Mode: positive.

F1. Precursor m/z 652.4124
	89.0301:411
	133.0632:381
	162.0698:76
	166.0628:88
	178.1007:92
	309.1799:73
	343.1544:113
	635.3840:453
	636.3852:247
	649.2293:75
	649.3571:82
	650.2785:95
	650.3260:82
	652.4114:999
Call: Best formula C31H59N5O6S as [M+Na]+; not identified further. Observed at 174 s.
Annotated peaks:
652.4114 C31H59N5NaO6S+ precursor
635.3840 C31H56N4NaO6S+ loss of NH3
178.1007 C6H16N3OS+
162.0698 C5H12N3OS+

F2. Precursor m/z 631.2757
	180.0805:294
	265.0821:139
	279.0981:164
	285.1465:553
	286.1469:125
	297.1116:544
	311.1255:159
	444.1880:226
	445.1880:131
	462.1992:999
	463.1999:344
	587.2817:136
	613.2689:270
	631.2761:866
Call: C32H38F3N4O6+ fits the precursor and fragments; [M+H]+ of C32H37F3N4O6. Structure not assigned. Observed at 265 s.
Annotated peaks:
631.2761 C32H38F3N4O6+ precursor
587.2817 C31H38F3N4O4+ loss of CO2
444.1880 C24H25F3N3O2+ loss of C8H13NO4
297.1116 C18H17O4+
180.0805 C13H10N+

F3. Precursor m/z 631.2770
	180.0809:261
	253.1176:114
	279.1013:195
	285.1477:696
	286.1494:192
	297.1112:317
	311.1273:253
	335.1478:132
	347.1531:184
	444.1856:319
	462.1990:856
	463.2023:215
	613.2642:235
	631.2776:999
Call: Formula C32H37F3N4O6 ([M+H]+), rings plus double bonds: 15. No structure assigned. Observed at 264 s.
Annotated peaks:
631.2776 C32H38F3N4O6+ precursor
613.2642 C32H36F3N4O5+ loss of H2O
285.1477 C18H21O3+
253.1176 C12H17N2O4+
180.0809 C13H10N+

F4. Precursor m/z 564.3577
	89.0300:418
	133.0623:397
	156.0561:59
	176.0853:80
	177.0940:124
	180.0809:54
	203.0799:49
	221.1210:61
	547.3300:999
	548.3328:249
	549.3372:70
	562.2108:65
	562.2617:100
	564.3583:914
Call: Level 4: C27H51N5O4S | [M+Na]+. Observed at 165 s.
Annotated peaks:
564.3583 C27H51N5NaO4S+ precursor
547.3300 C27H48N4NaO4S+ loss of NH3
221.1210 C10H21O3S+
203.0799 C9H12N2NaO2+
177.0940 C8H17O2S+
176.0853 C6H14N3OS+
133.0623 C7H10NaO+

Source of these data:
Organism: Homo sapiens
MS platform: maXis
Study design: Evaluation of a fecal sampling kit by LC-MS, comparing swab storage solutions of 95% versus 100% ethanol. Kit components (swabs, solutions) and solvents were run as blanks alongside human fecal swab samples.
This injection: treatment: storage in 95% ethanol; material: feces on swab
Project: 20200205 FecalKit LCMS Evaluation
